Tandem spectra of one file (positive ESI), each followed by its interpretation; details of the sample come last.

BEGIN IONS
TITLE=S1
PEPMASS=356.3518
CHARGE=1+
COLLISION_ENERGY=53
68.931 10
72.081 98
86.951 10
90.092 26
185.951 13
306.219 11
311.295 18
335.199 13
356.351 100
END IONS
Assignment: The ion is C22H46NO2+. Confidence 1.00. Observed at 22.4 min.
Structure candidates for C22H45NO2 [M+H]+, most likely first: 2-(dimethylamino)ethyl octadecanoate, CCCCCCCCCCCCCCCCCC(=O)OCCN(C)C: 21%; 4-aminobutyl octadecanoate, CCCCCCCCCCCCCCCCCC(=O)OCCCCN: 3%; none of these: 76%
Peak assignments: m/z 356.351 C22H46NO2+ precursor; m/z 311.295 C20H39O2+ loss of C2H7N; m/z 90.092 C4H12NO+; m/z 72.081 C4H10N+

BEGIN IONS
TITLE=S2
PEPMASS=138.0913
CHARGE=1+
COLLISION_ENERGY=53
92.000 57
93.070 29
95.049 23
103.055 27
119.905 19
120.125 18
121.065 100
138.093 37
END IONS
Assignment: The ion is C8H12NO+. Confidence 1.00. Observed at 22.4 min.
Peak assignments: m/z 138.093 C8H12NO+ precursor; m/z 121.065 C8H9O+ loss of NH3; m/z 103.055 C8H7+ loss of H2O + NH3; m/z 95.049 C6H7O+ loss of C2H5N; m/z 93.070 C7H9+ loss of CH3NO

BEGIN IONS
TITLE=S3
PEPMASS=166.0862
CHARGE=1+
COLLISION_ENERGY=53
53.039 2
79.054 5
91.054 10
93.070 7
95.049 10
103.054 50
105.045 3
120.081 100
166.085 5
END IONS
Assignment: C9H11NO2, seen as [M+H]+. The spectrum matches Phenylalanine, NC(Cc1ccccc1)C(=O)O (MSI level 2). No standard was run, so an isomer is possible. (Organic acids and derivatives / Carboxylic acids and derivatives). Observed at 22.5 min.
Peak assignments: m/z 166.085 C9H12NO2+ precursor; m/z 120.081 C8H10N+ phenylalanine immonium; m/z 103.054 C8H7+ loss of CH5NO2; m/z 95.049 C6H7O+ loss of C3H5NO; m/z 93.070 C7H9+ loss of C2H3NO2; m/z 91.054 C7H7+ benzyl/tropylium; m/z 79.054 C6H7+ loss of C3H5NO2; m/z 53.039 C4H5+ loss of C5H7NO2

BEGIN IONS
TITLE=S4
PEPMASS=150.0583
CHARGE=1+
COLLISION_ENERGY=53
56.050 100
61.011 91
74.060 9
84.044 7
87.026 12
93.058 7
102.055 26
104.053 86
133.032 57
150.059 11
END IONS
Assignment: [M+H]+, C5H11NO2S, CSCCC(N)C(=O)O, Methionine [level 2]. Class: Organic acids and derivatives / Carboxylic acids and derivatives. Observed at 22.5 min.
Peak assignments: m/z 150.059 C5H12NO2S+ precursor; m/z 133.032 C5H9O2S+ loss of NH3; m/z 104.053 C4H10NS+ loss of CH2O2; m/z 102.055 C4H8NO2+ loss of CH4S; m/z 87.026 C4H7S+ loss of CH5NO2; m/z 84.044 C4H6NO+ loss of CH6OS; m/z 74.060 C3H8NO+ loss of C2H4OS; m/z 61.011 C2H5S+ loss of C3H7NO2; m/z 56.050 C3H6N+ loss of C2H6O2S

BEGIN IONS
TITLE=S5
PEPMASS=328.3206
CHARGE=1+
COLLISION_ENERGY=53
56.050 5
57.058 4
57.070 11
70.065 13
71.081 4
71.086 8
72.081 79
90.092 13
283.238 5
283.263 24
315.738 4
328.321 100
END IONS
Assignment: Ion C20H42NO2+, likely [M+H]+ of C20H41NO2; structure open. Class: Fatty Acyls. Confidence 0.96. Observed at 22.4 min.
Structure candidates for C20H41NO2 [M+H]+, most likely first: 2-(dimethylamino)ethyl hexadecanoate, CCCCCCCCCCCCCCCC(=O)OCCN(C)C: 16%; 1-(dimethylamino)ethyl hexadecanoate, CCCCCCCCCCCCCCCC(=O)OC(C)N(C)C: 9%; none of these: 75%
Peak assignments: m/z 328.321 C20H42NO2+ precursor; m/z 283.263 C18H35O2+ loss of C2H7N; m/z 90.092 C4H12NO+; m/z 72.081 C4H10N+; m/z 71.086 C5H11+; m/z 70.065 C4H8N+; m/z 57.070 C4H9+; m/z 56.050 C3H6N+

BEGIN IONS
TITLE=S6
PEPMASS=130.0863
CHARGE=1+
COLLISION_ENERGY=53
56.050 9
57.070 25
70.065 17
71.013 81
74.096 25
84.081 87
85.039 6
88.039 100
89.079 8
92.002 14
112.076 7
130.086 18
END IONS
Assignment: Ion C6H12NO2+, likely [M+H]+ of C6H11NO2; structure open. Class: Carboxylic acids and derivatives. Confidence 0.98. Observed at 22.4 min.
Structure candidates for C6H11NO2 [M+H]+, most likely first: Pipecolic acid, O=C(O)C1CCCCN1: 33%; 2-iminohexanoic acid, CCCCC(=N)C(=O)O: 4%; none of these: 63%
Peak assignments: m/z 130.086 C6H12NO2+ precursor; m/z 112.076 C6H10NO+ loss of H2O; m/z 88.039 C3H6NO2+ loss of C3H6; m/z 84.081 C5H10N+ loss of CH2O2; m/z 74.096 C4H12N+ loss of C2O2; m/z 71.013 C3H3O2+ loss of C3H9N; m/z 70.065 C4H8N+ loss of C2H4O2; m/z 57.070 C4H9+ loss of C2H3NO2; m/z 56.050 C3H6N+ loss of C3H6O2

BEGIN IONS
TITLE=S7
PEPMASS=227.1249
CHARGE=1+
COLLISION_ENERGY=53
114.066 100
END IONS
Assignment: The ion is C8H15N6O2+. Confidence 0.99. Observed at 22.5 min.
Peak assignments: m/z 114.066 C4H8N3O+ loss of C4H7N3O

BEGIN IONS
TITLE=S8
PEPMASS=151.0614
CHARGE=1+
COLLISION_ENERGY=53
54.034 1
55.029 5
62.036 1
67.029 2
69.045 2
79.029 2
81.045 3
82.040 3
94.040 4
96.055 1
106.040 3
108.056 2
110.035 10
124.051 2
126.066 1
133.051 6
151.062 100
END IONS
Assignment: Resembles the [M+H]+ spectrum of Hypoxanthine (O=c1[nH]cnc2[nH]cnc12, m/z 137.0458); the precursor differs by +CH2. Ion C6H7N4O+, neutral C6H6N4O. The scaffold is a hypothesis. Observed at 22.5 min.
Peak assignments: m/z 151.062 C6H7N4O+ precursor; m/z 133.051 C6H5N4+ loss of H2O; m/z 124.051 C5H6N3O+ loss of HCN; m/z 110.035 C4H4N3O+ loss of C2H3N; m/z 108.056 C5H6N3+ loss of HNCO; m/z 106.040 C5H4N3+ loss of CH3NO; m/z 96.055 C4H6N3+ loss of C2HNO; m/z 94.040 C4H4N3+ loss of C2H3NO; m/z 82.040 C3H4N3+ loss of C3H3NO; m/z 81.045 C4H5N2+ loss of C2H2N2O; m/z 79.029 C4H3N2+ loss of C2H4N2O; m/z 69.045 C3H5N2+ loss of C3H2N2O; m/z 67.029 C3H3N2+ loss of C3H4N2O; m/z 55.029 C2H3N2+ loss of C4H4N2O; m/z 54.034 C3H4N+ loss of C3H3N3O

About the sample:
Organism: Mus musculus
Mass spectrometer: Thermo Q Exactive Orbitrap
Sample metadata: material: duodenum intestinal content; time: 4 h after injection; treatment: vehicle (saline); sample source: Intestinal content; treatment group: Vehicle
Project: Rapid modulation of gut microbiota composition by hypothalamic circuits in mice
